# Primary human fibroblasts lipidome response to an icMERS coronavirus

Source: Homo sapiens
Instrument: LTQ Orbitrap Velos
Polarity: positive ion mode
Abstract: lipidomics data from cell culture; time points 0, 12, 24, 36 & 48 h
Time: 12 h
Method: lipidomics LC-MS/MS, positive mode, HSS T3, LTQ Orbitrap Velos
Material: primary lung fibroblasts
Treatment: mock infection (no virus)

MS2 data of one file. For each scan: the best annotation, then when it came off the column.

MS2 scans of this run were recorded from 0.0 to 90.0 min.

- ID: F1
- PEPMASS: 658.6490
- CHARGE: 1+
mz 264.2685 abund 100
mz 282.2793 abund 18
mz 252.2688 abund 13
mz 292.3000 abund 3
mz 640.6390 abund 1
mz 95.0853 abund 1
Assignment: Level 3: Cer 18:1;O2/26:1 | C44H85NO3 | [M+H-H2O]+. tR 65.88 min.
Peak assignments: 282.2793 C18H36NO+; 264.2685 C18H34N+; 252.2688 C17H34N+

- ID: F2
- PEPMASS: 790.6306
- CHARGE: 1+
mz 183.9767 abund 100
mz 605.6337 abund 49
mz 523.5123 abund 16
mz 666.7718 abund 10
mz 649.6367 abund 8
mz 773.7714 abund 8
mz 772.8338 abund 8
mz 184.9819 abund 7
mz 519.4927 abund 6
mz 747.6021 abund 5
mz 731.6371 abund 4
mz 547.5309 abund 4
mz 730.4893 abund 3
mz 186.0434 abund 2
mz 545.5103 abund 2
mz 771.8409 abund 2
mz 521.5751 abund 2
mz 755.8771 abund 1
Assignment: The ion is C44H89NO8P+. Likely class: Glycerophospholipids. (p = 0.93). tR 68.84 min.

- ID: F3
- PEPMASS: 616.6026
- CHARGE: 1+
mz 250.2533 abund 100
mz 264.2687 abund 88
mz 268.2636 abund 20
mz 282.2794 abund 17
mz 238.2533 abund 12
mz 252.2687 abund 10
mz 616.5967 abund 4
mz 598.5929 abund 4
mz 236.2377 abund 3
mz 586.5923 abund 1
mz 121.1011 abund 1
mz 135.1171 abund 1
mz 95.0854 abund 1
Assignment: Level 3: Cer 41:2;O2 | C41H79NO3 | [M+H-H2O]+. tR 63.21 min.
Peak assignments: 616.5967 C41H78NO2+ (precursor); 282.2794 C18H36NO+; 268.2636 C17H34NO+; 264.2687 C18H34N+; 252.2687 C17H34N+; 250.2533 C17H32N+; 238.2533 C16H32N+

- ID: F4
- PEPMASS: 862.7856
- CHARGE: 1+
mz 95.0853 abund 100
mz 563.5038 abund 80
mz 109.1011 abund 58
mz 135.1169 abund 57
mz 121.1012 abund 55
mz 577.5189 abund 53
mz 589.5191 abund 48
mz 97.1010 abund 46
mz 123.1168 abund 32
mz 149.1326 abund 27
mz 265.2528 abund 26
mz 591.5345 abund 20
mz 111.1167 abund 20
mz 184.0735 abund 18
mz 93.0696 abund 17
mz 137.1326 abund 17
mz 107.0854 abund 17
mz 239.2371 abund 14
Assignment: Level 3: TG 51:2 | C54H100O6 | [M+NH4]+. tR 71.18 min.
Peak assignments: 591.5345 C38H71O4+; 589.5191 C38H69O4+; 577.5189 C37H69O4+; 563.5038 C36H67O4+; 265.2528 C18H33O+; 239.2371 C16H31O+; 149.1326 C11H17+; 137.1326 C10H17+; 135.1169 C10H15+; 123.1168 C9H15+; 121.1012 C9H13+; 111.1167 C8H15+; 109.1011 C8H13+; 107.0854 C8H11+; 97.1010 C7H13+; 95.0853 C7H11+; 93.0696 C7H9+

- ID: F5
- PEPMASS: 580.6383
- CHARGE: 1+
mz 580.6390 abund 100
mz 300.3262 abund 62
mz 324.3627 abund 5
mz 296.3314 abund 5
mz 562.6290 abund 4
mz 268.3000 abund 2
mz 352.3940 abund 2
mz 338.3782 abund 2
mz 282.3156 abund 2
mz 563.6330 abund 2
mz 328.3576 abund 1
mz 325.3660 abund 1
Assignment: Ion C39H82NO+, likely [M+H]+ of C39H81NO; structure open. Likely class: Organonitrogen compounds. (p = 0.74). tR 73.47 min.
Peak assignments: 580.6390 C39H82NO+ (precursor); 562.6290 C39H80N+; 324.3627 C22H46N+; 300.3262 C19H42NO+; 296.3314 C20H42N+

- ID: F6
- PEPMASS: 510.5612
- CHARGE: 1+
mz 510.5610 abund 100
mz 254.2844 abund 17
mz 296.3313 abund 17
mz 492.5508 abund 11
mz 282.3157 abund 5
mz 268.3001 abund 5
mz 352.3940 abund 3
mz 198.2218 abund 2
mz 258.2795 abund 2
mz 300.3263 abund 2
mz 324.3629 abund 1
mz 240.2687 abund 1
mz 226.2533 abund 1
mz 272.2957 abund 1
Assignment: Ion C34H72NO+, likely [M+H]+ of C34H71NO; structure open. Likely class: Organonitrogen compounds. (p = 0.96). tR 66.88 min.
Peak assignments: 510.5610 C34H72NO+ (precursor); 492.5508 C34H70N+; 352.3940 C24H50N+; 324.3629 C22H46N+; 300.3263 C19H42NO+; 296.3313 C20H42N+; 282.3157 C19H40N+; 268.3001 C18H38N+; 258.2795 C16H36NO+; 254.2844 C17H36N+; 240.2687 C16H34N+; 198.2218 C13H28N+
